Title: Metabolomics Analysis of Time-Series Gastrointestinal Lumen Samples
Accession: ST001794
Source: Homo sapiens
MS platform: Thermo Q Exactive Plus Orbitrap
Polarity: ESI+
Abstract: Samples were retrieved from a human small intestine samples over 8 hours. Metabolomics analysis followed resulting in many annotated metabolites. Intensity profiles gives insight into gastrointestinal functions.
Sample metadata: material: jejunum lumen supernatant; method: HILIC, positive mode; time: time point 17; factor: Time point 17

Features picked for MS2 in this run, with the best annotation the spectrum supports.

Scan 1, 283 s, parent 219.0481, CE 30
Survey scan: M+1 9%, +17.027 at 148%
  219.048 ... 100.0 <C12H11O2S+ (precursor)>
  141.001 ... 90.0 <C6H5O2S+ (C6H6 lost)>
  95.049 ... 62.2 <C6H7O+>
  105.045 ... 21.8
  53.039 ... 19.4 <C4H5+>
Annotation: Composition C12H11O2S+; not identified further. Likely class: Benzene and substituted derivatives. Estimated probability 1.00.

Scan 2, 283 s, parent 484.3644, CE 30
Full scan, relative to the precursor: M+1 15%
  413.306 ... 100.0 <C27H41O3+ (H9NO3 lost)>
  431.316 ... 38.6 <C27H43O4+ (2 H2O + NH3 lost)>
  466.298 ... 7.7
  367.300 ... 7.3 <C26H39O+>
  484.368 ... 7.0 <C27H50NO6+ (precursor)>
Annotation: CC(CCCC(CO)C(=O)O)C1CCC2C3C(O)CC4CC(O)CCC4(C)C3CC(O)C12C or a close isomer (C27H46O6, [M+NH4]+). Estimated probability 0.94.
Candidates for C27H46O6 [M+NH4]+, with the chance of each: CC(CCC(O)C(C)C(=O)O)C1CCC2C3C(O)CC4CC(O)CCC4(C)C3CC(O)C12C, p=24%; CC(CCCC(CO)C(=O)O)C1CCC2C3C(O)CC4CC(O)CCC4(C)C3CC(O)C12C, p=13%; CC(CC(O)CC(C)C1CCC2C3C(O)CC4CC(O)CCC4(C)C3CC(O)C12C)C(=O)O, p=4%; CC(CCCC(C)C1CCC2C3C(O)CC4CC(O)C(O)CC4(C)C3CC(O)C12C)C(=O)O, p=3%; other, p=56%

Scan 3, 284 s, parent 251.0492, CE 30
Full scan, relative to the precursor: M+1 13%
  205.044 ... 100.0 <C10H9N2OS+ (CH2O2 lost)>
  206.051 ... 43.5 <C10H10N2OS+•>
  163.033 ... 36.7 <C8H7N2S+ (C3H4O3 lost)>
  223.054 ... 10.4 <C10H11N2O2S+ (CO lost)>
  251.049 ... 9.2 <C11H11N2O3S+ (precursor)>
  59.049 ... 5.8 <C3H7O+>
  164.017 ... 4.6 <C8H6NOS+ (C3H5NO2 lost)>
Annotation: C11H11N2O3S+; most likely C11H10N2O3S as [M+H]+. No structure assigned. Estimated probability 0.86.

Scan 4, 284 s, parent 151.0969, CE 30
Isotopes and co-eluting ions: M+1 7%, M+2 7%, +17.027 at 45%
  89.060 ... 100.0 <C4H9O2+ (C2H6O2 lost)>
Annotation: C6H15O4+; most likely C6H14O4 as [M+H]+. No structure assigned. Estimated probability 0.90.
Candidates for C6H14O4 [M+H]+, with the chance of each: Triethylene glycol, OCCOCCOCCO, p=39%; 1,2-bis(methoxymethoxy)ethane, COCOCCOCOC, p=4%; other, p=57%

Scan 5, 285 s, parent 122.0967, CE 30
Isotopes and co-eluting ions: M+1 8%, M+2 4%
  122.097 ... 100.0 <C8H12N+ (precursor)>
  79.054 ... 1.2 <C6H7+ (C2H5N lost)>
  81.070 ... 0.7 <C6H9+ (C2H3N lost)>
  107.073 ... 0.6 <C7H9N+•>
Annotation: Composition C8H12N+; not identified further. Estimated probability 1.00.

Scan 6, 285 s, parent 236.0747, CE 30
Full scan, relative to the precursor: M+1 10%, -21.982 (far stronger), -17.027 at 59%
  219.048 ... 100.0 <C12H11O2S+ (NH3 lost)>
  141.001 ... 25.6 <C6H5O2S+ (piece *S(=O)(=O)c1ccccc1)>
  197.170 ... 23.4
  105.052 ... 5.6
  220.098 ... 5.3
  95.050 ... 5.2 <C6H7O+>
  65.906 ... 4.3
Annotation: C12H10O2S, seen as [M+NH4]+; assigned to Diphenylsulfone, O=S(=O)(c1ccccc1)c1ccccc1. Likely class: Benzene and substituted derivatives. Estimated probability 0.93.
Candidates for C12H10O2S [M+NH4]+, with the chance of each: Diphenylsulfone, O=S(=O)(c1ccccc1)c1ccccc1, p=93%; other, p=7%

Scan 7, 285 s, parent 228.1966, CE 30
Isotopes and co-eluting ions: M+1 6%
  95.086 ... 100.0 <C7H11+>
  175.149 ... 71.1 <C13H19+ (2 H2O + NH3 lost)>
  109.101 ... 59.9 <C8H13+>
  83.086 ... 41.4 <C6H11+>
  81.070 ... 41.0 <C6H9+>
  67.055 ... 30.7 <C5H7+>
  97.101 ... 29.9 <C7H13+>
  193.159 ... 29.3 <C13H21O+ (H2O + NH3 lost)>
  141.001 ... 27.1
  228.196 ... 19.7 <C13H26NO2+ (precursor)>
  69.070 ... 18.6 <C5H9+>
  55.055 ... 18.4 <C4H7+>
  133.101 ... 17.2 <C10H13+ (C3H13NO2 lost)>
  119.085 ... 8.0 <C9H11+>
  147.117 ... 7.7 <C11H15+ (C2H11NO2 lost)>
  137.097 ... 7.7
  170.027 ... 7.6
  151.149 ... 7.0 <C11H19+ (C2H7NO2 lost)>
Annotation: Composition C13H26NO2+; not identified further. Estimated probability 1.00.

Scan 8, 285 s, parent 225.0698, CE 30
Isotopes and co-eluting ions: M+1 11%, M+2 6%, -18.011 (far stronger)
  207.059 ... 100.0 <C10H11N2OS+ (H2O lost)>
  225.070 ... 50.5 <C10H13N2O2S+ (precursor)>
  165.049 ... 12.5 <C8H9N2S+ (C2H4O2 lost)>
  181.044 ... 11.1 <C8H9N2OS+ (C2H4O lost)>
  179.082 ... 10.0 <C9H11N2O2+ (CH2S lost)>
  174.079 ... 9.8
  132.069 ... 6.9
  139.033 ... 6.6 <C6H7N2S+ (C4H6O2 lost)>
Annotation: C10H13N2O2S+; most likely C10H12N2O2S as [M+H]+. No structure assigned. Likely class: Benzothiazines. Estimated probability 0.72.

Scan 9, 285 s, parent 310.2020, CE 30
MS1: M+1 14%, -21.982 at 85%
  85.029 ... 100.0 <C4H5O2+>
  310.202 ... 59.2 <C17H28NO4+ (precursor)>
  121.102 ... 10.8 <C9H13+>
  251.128 ... 10.4 <C14H19O4+ (C3H9N lost)>
  136.076 ... 8.1 <C8H10NO+>
  60.081 ... 6.7 <C3H10N+>
  149.096 ... 6.4 <C10H13O+>
  137.079 ... 6.3
  93.070 ... 5.1 <C7H9+>
  79.055 ... 4.5 <C6H7+>
Annotation: acylcarnitine; CAR 10:3; C17H27NO4; [M+H]+. Double-bond position and branching are not determined.

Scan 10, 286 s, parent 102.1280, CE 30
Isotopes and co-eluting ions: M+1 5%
  102.128 ... 100.0 <C6H16N+ (precursor)>
  60.081 ... 36.4 <C3H10N+ (C3H6 lost)>
  74.097 ... 11.4 <C4H12N+ (C2H4 lost)>
  58.065 ... 5.2 <C3H8N+ (C3H8 lost)>
Annotation: Composition C6H16N+; not identified further. Estimated probability 1.00.

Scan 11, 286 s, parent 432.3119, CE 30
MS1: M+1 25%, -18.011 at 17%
  414.301 ... 100.0 <C26H40NO3+ (H2O lost)>
  339.268 ... 27.4 <C24H35O+ (C2H7NO3 lost)>
  76.039 ... 22.9 <C2H6NO2+>
  321.258 ... 18.2 <C24H33+>
  201.165 ... 13.0 <C15H21+>
  119.086 ... 12.9 <C9H11+>
  161.133 ... 8.5 <C12H17+>
  215.180 ... 8.1 <C16H23+>
  158.082 ... 8.1 <C7H12NO3+>
  163.148 ... 4.1 <C12H19+>
  149.133 ... 4.0 <C11H17+>
Annotation: Composition C26H42NO4+; not identified further. Likely class: Steroids and steroid derivatives. Estimated probability 1.00.

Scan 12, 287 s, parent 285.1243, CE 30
  243.114 ... 100.0 <C14H15N2O2+ (C2H2O lost)>
  285.124 ... 68.5 <C16H17N2O3+ (precursor)>
  228.089 ... 18.8 <C13H12N2O2+•>
  226.086 ... 12.5
  257.128 ... 9.7 <C15H17N2O2+ (CO lost)>
  198.091 ... 7.1 <C13H12NO+ (C3H5NO2 lost)>
  215.118 ... 6.5 <C13H15N2O+ (C3H2O2 lost)>
Annotation: C16H17N2O3+; most likely C16H16N2O3 as [M+H]+. No structure assigned. Estimated probability 0.76.

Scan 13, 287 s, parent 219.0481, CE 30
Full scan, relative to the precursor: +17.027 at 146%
  219.048 ... 100.0 <C12H11O2S+ (precursor)>
  141.001 ... 82.4 <C6H5O2S+ (C6H6 lost)>
  95.049 ... 56.0 <C6H7O+>
  105.045 ... 19.4
  53.039 ... 11.2 <C4H5+>
Annotation: C12H11O2S+; most likely C12H10O2S as [M+H]+. No structure assigned. Likely class: Benzene and substituted derivatives. Estimated probability 1.00.
Candidates for C12H10O2S [M+H]+, with the chance of each: Diphenylsulfone, O=S(=O)(c1ccccc1)c1ccccc1, p=45%; other, p=55%

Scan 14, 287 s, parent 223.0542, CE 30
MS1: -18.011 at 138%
  223.054 ... 100.0 <C10H11N2O2S+ (precursor)>
  163.033 ... 28.5 <C8H7N2S+ (C2H4O2 lost)>
  181.043 ... 16.4 <C8H9N2OS+ (C2H2O lost)>
  148.063 ... 7.8 <C8H8N2O+•>
  205.044 ... 7.5 <C10H9N2OS+ (H2O lost)>
  190.074 ... 6.9 <C10H10N2O2+•>
  139.033 ... 5.2 <C6H7N2S+ (C4H4O2 lost)>
  147.056 ... 4.3 <C8H7N2O+ (C2H4OS lost)>
  153.048 ... 4.0 <C7H9N2S+ (C3H2O2 lost)>
  189.066 ... 3.5 <C10H9N2O2+ (H2S lost)>
  199.783 ... 2.0
  151.087 ... 1.9 <C8H11N2O+ (C2OS lost)>
  206.052 ... 1.7
  164.017 ... 1.1 <C8H6NOS+ (C2H5NO lost)>
Annotation: C10H11N2O2S+; most likely C10H10N2O2S as [M+H]+. No structure assigned. Estimated probability 0.92.
Candidates for C10H10N2O2S [M+H]+, with the chance of each: N-(3-oxo-4H-1,4-benzothiazin-6-yl)acetamide, CC(=O)Nc1ccc2c(c1)NC(=O)CS2, p=17%; CC(=O)Nc1ccc2c(c1)SCC(=O)N2 (in silico), p=8%; other, p=75%

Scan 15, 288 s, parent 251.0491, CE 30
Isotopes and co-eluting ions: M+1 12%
  205.044 ... 100.0 <C10H9N2OS+ (CH2O2 lost)>
  206.052 ... 42.1 <C10H10N2OS+•>
  163.033 ... 29.7 <C8H7N2S+ (C3H4O3 lost)>
  223.054 ... 10.8 <C10H11N2O2S+ (CO lost)>
  85.029 ... 10.4 <C4H5O2+>
  59.049 ... 8.4 <C3H7O+>
  251.049 ... 7.4 <C11H11N2O3S+ (precursor)>
  164.017 ... 4.3 <C8H6NOS+ (C3H5NO2 lost)>
Annotation: C11H11N2O3S+; most likely C11H10N2O3S as [M+H]+. No structure assigned. Estimated probability 0.86.

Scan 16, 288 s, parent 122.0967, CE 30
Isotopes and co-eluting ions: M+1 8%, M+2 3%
  122.097 ... 100.0 <C8H12N+ (precursor)>
  79.054 ... 1.5 <C6H7+ (C2H5N lost)>
  81.070 ... 0.8 <C6H9+ (C2H3N lost)>
  107.073 ... 0.7 <C7H9N+•>
Annotation: Composition C8H12N+; not identified further. Estimated probability 1.00.

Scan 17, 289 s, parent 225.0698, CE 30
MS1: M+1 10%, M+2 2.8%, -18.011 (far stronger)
  207.059 ... 100.0 <C10H11N2OS+ (H2O lost)>
  225.070 ... 54.0 <C10H13N2O2S+ (precursor)>
  181.043 ... 11.4 <C8H9N2OS+ (C2H4O lost)>
  165.049 ... 10.6 <C8H9N2S+ (C2H4O2 lost)>
  174.079 ... 9.9
  179.082 ... 8.6 <C9H11N2O2+ (CH2S lost)>
  139.033 ... 6.9 <C6H7N2S+ (C4H6O2 lost)>
  132.069 ... 5.8
Annotation: C10H13N2O2S+; most likely C10H12N2O2S as [M+H]+. No structure assigned. Likely class: Benzothiazines. Estimated probability 0.72.

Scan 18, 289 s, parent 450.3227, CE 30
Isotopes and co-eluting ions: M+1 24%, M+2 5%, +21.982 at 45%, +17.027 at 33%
  414.301 ... 100.0 <C26H40NO3+ (2 H2O lost)>
  339.269 ... 25.4 <C24H35O+>
  76.040 ... 18.5 <C2H6NO2+>
  321.258 ... 14.0 <C24H33+>
  201.164 ... 11.6 <C15H21+>
  158.082 ... 10.5 <C7H12NO3+>
  215.180 ... 9.0 <C16H23+>
  175.149 ... 7.6 <C13H19+>
  161.133 ... 7.2 <C12H17+>
  432.311 ... 6.6 <C26H42NO4+ (H2O lost)>
  149.133 ... 4.9 <C11H17+>
  147.117 ... 4.8 <C11H15+>
  135.117 ... 4.2 <C10H15+>
  189.164 ... 4.1 <C14H21+>
Annotation: Glycoursodeoxycholic acid, C26H43NO5, [M+H]+, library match (level 2). SMILES CC(CCC(=O)NCC(=O)O)C1CCC2C3C(O)CC4CC(O)CCC4(C)C3CCC12C Ambiguous: glycodeoxycholic acid (CC(CCC(=O)NCC(=O)O)C1CCC2C3CCC4CC(O)CCC4(C)C3CC(O)C12C) fits too.

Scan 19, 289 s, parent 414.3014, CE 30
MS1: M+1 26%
  414.301 ... 100.0 <C26H40NO3+ (precursor)>
  76.039 ... 48.7 <C2H6NO2+>
  339.269 ... 43.5 <C24H35O+ (C2H5NO2 lost)>
  201.164 ... 30.5 <C15H21+>
  321.258 ... 29.6 <C24H33+ (C2H7NO3 lost)>
  215.180 ... 25.9 <C16H23+>
  158.082 ... 23.9 <C7H12NO3+>
  175.149 ... 17.1 <C13H19+>
  161.133 ... 16.9 <C12H17+>
  149.133 ... 13.6 <C11H17+>
  147.117 ... 13.4 <C11H15+>
  135.117 ... 13.0 <C10H15+>
  81.070 ... 12.0 <C6H9+>
  107.086 ... 11.8 <C8H11+>
  121.101 ... 11.4 <C9H13+>
  189.164 ... 10.8 <C14H21+>
  95.086 ... 10.5 <C7H11+>
  133.102 ... 10.3 <C10H13+>
Annotation: Composition C26H40NO3+; not identified further. Possibly formed in the source. Estimated probability 1.00.

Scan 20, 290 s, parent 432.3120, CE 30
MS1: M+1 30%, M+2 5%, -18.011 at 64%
  414.301 ... 100.0 <C26H40NO3+ (H2O lost)>
  339.269 ... 34.6 <C24H35O+ (C2H7NO3 lost)>
  76.039 ... 31.6 <C2H6NO2+>
  321.258 ... 25.4 <C24H33+>
  158.082 ... 19.2 <C7H12NO3+>
  201.164 ... 17.0 <C15H21+>
  175.149 ... 13.9 <C13H19+>
  215.180 ... 13.7 <C16H23+>
  161.133 ... 12.4 <C12H17+>
  189.164 ... 10.1 <C14H21+>
  149.133 ... 9.8 <C11H17+>
  147.117 ... 9.5 <C11H15+>
  135.117 ... 9.4 <C10H15+>
  107.086 ... 8.1 <C8H11+>
  177.128 ... 8.0 <C12H17O+>
  121.101 ... 7.8 <C9H13+>
  81.070 ... 7.5 <C6H9+>
  95.086 ... 7.1 <C7H11+>
Annotation: Composition C26H42NO4+; not identified further. Possibly formed in the source. Estimated probability 1.00.

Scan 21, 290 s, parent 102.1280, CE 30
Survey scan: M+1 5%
  102.128 ... 100.0 <C6H16N+ (precursor)>
  60.081 ... 36.9 <C3H10N+ (C3H6 lost)>
  74.097 ... 12.5 <C4H12N+ (C2H4 lost)>
  58.066 ... 5.3 <C3H8N+ (C3H8 lost)>
  74.060 ... 1.5
Annotation: Composition C6H16N+; not identified further. Estimated probability 1.00.

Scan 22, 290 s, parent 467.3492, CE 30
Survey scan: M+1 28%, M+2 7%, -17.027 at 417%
  414.301 ... 100.0 <C26H40NO3+ (2 H2O + NH3 lost)>
  339.269 ... 19.5 <C24H35O+>
  432.312 ... 19.0 <C26H42NO4+ (H2O + NH3 lost)>
  321.259 ... 11.6 <C24H33+>
  76.040 ... 11.0 <C2H6NO2+>
  158.082 ... 7.9 <C7H12NO3+>
  201.164 ... 7.8 <C15H21+>
  215.180 ... 6.1 <C16H23+>
  175.148 ... 5.1 <C13H19+>
Annotation: [M+NH4]+ of C26H43NO5. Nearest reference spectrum Glycoursodeoxycholic acid, CC(CCC(=O)NCC(=O)O)C1CCC2C3C(O)CC4CC(O)CCC4(C)C3CCC12C; the fit is partial, so an isomer is as likely. Class: Lipids and lipid-like molecules / Steroids and steroid derivatives.

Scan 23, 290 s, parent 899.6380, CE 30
  414.301 ... 100.0 <C26H40NO3+>
  432.311 ... 30.5 <C26H42NO4+>
  339.269 ... 17.7 <C24H35O+>
  321.258 ... 10.2 <C24H33+>
  76.039 ... 9.9 <C2H6NO2+>
  201.164 ... 8.4 <C15H21+>
  158.081 ... 7.3 <C7H12NO3+>
  215.180 ... 6.0 <C16H23+>
  175.148 ... 5.1 <C13H19+>
  161.133 ... 4.0 <C12H17+>
Annotation: Composition C52H87N2O10+; not identified further. Likely class: Steroids and steroid derivatives. Estimated probability 1.00.

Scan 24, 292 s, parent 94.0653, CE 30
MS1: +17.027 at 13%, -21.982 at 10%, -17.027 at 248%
  94.065 ... 100.0 <C6H8N+ (precursor)>
  53.039 ... 0.6 <C4H5+ (C2H3N lost)>
  56.931 ... 0.5
Annotation: Composition C6H8N+; not identified further. Estimated probability 1.00.

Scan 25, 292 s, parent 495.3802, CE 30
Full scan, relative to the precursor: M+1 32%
  414.301 ... 100.0 <C26H40NO3+ (C2H11NO2 lost)>
  432.312 ... 26.0 <C26H42NO4+ (C2H9NO lost)>
  495.381 ... 17.0 <C28H51N2O5+ (precursor)>
  339.269 ... 14.0
  321.259 ... 7.3
  76.039 ... 6.8 <C2H6NO2+>
  158.082 ... 5.0 <C7H12NO3+>
  197.029 ... 4.4
  201.164 ... 4.3 <C15H21+>
Annotation: C28H51N2O5+; most likely C28H47NO5 as [M+NH4]+. No structure assigned. Likely class: Steroids and steroid derivatives. Estimated probability 0.74.
Candidates for C28H47NO5 [M+NH4]+, with the chance of each: CCOC(=O)CNC(=O)CCC(C)C1CCC2C3CCC4CC(O)CCC4(C)C3CC(O)C12C, p=6%; CCOC(=O)CNC(=O)CCC(C)C1CCC2C3C(O)CC4CC(O)CCC4(C)C3CCC12C, p=6%; CCOC1CCC2(C)C(C1)CC(O)C1C2CCC2(C)C(C(C)CCC(=O)NCC(=O)O)CCC12 (in silico), p=3%; other, p=85%

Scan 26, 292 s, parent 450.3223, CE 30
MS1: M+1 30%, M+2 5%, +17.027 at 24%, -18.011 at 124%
  414.301 ... 100.0 <C26H40NO3+ (2 H2O lost)>
  339.269 ... 28.6 <C24H35O+>
  76.039 ... 20.1 <C2H6NO2+>
  321.258 ... 18.2 <C24H33+>
  201.164 ... 15.3 <C15H21+>
  158.082 ... 12.0 <C7H12NO3+>
  215.180 ... 10.4 <C16H23+>
  175.149 ... 8.1 <C13H19+>
  161.133 ... 7.2 <C12H17+>
  432.311 ... 7.1 <C26H42NO4+ (H2O lost)>
  149.133 ... 6.5 <C11H17+>
  135.117 ... 5.8 <C10H15+>
  107.086 ... 5.2 <C8H11+>
  189.165 ... 5.0 <C14H21+>
  177.129 ... 5.0 <C12H17O+>
  85.065 ... 4.9 <C5H9O+>
  121.102 ... 4.5 <C9H13+>
  147.117 ... 4.3 <C11H15+>
Annotation: Level 2: Glycoursodeoxycholic acid | C26H43NO5 | [M+H]+ | C(C)(CCC(=O)NCC(=O)O)C1CCC2C3C(O)CC4CC(O)CCC4(C)C3CCC12C The isomer glycodeoxycholic acid (CC(CCC(=O)NCC(=O)O)C1CCC2C3CCC4CC(O)CCC4(C)C3CC(O)C12C) fits about as well. (Lipids and lipid-like molecules > Steroids and steroid derivatives)

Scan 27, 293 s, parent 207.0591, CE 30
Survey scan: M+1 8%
  207.059 ... 100.0 <C10H11N2OS+ (precursor)>
  132.069 ... 21.0 <C8H8N2+•>
  165.049 ... 18.4 <C8H9N2S+ (C2H2O lost)>
  174.079 ... 17.9 <C10H10N2O+•>
  166.032 ... 2.3 <C8H8NOS+ (C2H3N lost)>
  164.040 ... 1.5
  131.061 ... 1.2 <C8H7N2+ (C2H4OS lost)>
  189.049 ... 1.2 <C10H9N2S+ (H2O lost)>
  133.052 ... 1.1
Annotation: C10H11N2OS+; most likely C10H10N2OS as [M+H]+. No structure assigned. Likely class: Indoles and derivatives. Estimated probability 0.99.

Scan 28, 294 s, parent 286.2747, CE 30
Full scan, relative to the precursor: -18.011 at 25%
  268.264 ... 100.0 <C17H34NO+ (H2O lost)>
  85.029 ... 39.8 <C4H5O2+>
  238.253 ... 15.9 <C16H32N+ (CH4O2 lost)>
  250.254 ... 8.9 <C17H32N+ (2 H2O lost)>
  56.050 ... 5.9 <C3H6N+>
  227.128 ... 5.7
  60.081 ... 5.5 <C3H10N+>
  97.101 ... 5.0 <C7H13+>
  95.085 ... 4.2 <C7H11+>
  81.070 ... 4.0 <C6H9+>
Annotation: Composition C17H36NO2+; not identified further. Estimated probability 1.00.

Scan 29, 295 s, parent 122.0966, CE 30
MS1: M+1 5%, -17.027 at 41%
  122.097 ... 100.0 <C8H12N+ (precursor)>
  79.054 ... 1.2 <C6H7+ (C2H5N lost)>
  81.070 ... 0.7 <C6H9+ (C2H3N lost)>
  107.073 ... 0.6 <C7H9N+•>
Annotation: Composition C8H12N+; not identified further. Estimated probability 1.00.
